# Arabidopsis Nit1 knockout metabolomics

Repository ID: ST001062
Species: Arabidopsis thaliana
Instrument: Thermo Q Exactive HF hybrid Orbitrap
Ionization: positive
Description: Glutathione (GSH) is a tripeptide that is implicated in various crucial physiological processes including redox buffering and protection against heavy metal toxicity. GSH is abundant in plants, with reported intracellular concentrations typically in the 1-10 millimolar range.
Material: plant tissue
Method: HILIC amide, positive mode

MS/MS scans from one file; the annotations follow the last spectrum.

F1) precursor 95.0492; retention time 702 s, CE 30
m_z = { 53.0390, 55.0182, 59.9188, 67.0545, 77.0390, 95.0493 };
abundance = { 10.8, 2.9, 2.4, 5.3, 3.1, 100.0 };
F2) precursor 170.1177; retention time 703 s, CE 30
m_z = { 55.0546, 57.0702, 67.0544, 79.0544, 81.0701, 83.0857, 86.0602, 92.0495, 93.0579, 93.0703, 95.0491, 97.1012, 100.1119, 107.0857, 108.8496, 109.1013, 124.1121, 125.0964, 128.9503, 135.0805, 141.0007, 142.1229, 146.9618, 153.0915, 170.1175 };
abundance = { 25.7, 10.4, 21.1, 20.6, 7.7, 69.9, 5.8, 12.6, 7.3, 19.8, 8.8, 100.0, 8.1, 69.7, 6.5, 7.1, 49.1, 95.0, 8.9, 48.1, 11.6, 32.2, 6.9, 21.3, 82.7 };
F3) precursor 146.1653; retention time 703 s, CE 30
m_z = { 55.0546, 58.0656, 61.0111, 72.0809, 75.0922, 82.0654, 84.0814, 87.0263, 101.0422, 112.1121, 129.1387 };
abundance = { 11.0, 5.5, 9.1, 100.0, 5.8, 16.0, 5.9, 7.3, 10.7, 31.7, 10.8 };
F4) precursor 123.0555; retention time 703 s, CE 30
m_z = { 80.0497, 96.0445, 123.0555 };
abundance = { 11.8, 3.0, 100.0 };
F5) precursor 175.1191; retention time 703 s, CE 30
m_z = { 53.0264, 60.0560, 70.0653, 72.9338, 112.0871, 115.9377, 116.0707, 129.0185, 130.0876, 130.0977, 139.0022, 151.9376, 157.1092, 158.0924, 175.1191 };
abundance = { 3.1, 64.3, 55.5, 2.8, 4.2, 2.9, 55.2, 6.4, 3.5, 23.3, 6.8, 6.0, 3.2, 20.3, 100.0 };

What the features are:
F1 (95.0492): Ion formula C6H7O+; adduct and structure open. Possibly formed in the source.
Annotated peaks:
95.0493 C6H7O+ precursor
77.0390 C6H5+ (H2O lost)
67.0545 C5H7+ (CO lost)
55.0182 C3H3O+ (C3H4 lost)
53.0390 C4H5+ (C2H2O lost)
F2 (170.1177): Ion formula C9H16NO2+; adduct and structure open.
Structure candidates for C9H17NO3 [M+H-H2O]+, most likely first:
9-amino-9-oxononanoic acid, NC(=O)CCCCCCCC(=O)O 10%
none of these 90%
Annotated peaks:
170.1175 C9H16NO2+ precursor
153.0915 C9H13O2+ (NH3 lost)
142.1229 C8H16NO+ (CO lost)
135.0805 C9H11O+ (H2O + NH3 lost)
125.0964 C8H13O+ (CH3NO lost)
124.1121 C8H14N+ (CH2O2 lost)
109.1013 C8H13+ (CH3NO2 lost)
107.0857 C8H11+ (CH5NO2 lost)
100.1119 C6H14N+ (C3H2O2 lost)
97.1012 C7H13+ (C2H3NO2 lost)
95.0491 C6H7O+ (C3H9NO lost)
93.0703 C7H9+ (C2H7NO2 lost)
92.0495 C6H6N+ (C3H10O2 lost)
86.0602 C4H8NO+ (C5H8O lost)
83.0857 C6H11+ (C3H5NO2 lost)
81.0701 C6H9+ (C3H7NO2 lost)
79.0544 C6H7+ (C3H9NO2 lost)
67.0544 C5H7+ (C4H9NO2 lost)
57.0702 C4H9+ (C5H7NO2 lost)
55.0546 C4H7+ (C5H9NO2 lost)
F3 (146.1653): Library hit: spermidine; C7H19N3; [M+H]+; NCCCCNCCCN.
Annotated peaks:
129.1387 C7H17N2+ (NH3 lost)
75.0922 C3H11N2+ (C4H9N lost)
72.0809 C4H10N+ (piece *CCCCN)
58.0656 C3H8N+ (C4H12N2 lost)
55.0546 C4H7+ (C3H13N3 lost)
F4 (123.0555): C6H6N2O, seen as [M+H]+; assigned to Nicotinamide, NC(=O)c1cccnc1.
Structure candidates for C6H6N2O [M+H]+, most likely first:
Nicotinamide, NC(=O)c1cccnc1 91%
none of these 9%
Annotated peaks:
123.0555 C6H7N2O+ precursor
96.0445 C5H6NO+ (HCN lost)
80.0497 C5H6N+ (HNCO lost)
F5 (175.1191): Neutral formula C6H14N4O2 ([M+H]+); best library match Arginine, SMILES N(CCCC(N)C(=O)O)=C(N)N.
Annotated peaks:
175.1191 C6H15N4O2+ precursor
158.0924 C6H12N3O2+ (NH3 lost)
157.1092 C6H13N4O+ (H2O lost)
130.0977 C5H12N3O+ (CH3NO lost)
116.0707 C5H10NO2+ (piece *CCCC(N)C(=O)O)
112.0871 C5H10N3+ (CH5NO2 lost)
70.0653 C4H8N+ (C2H7N3O2 lost)
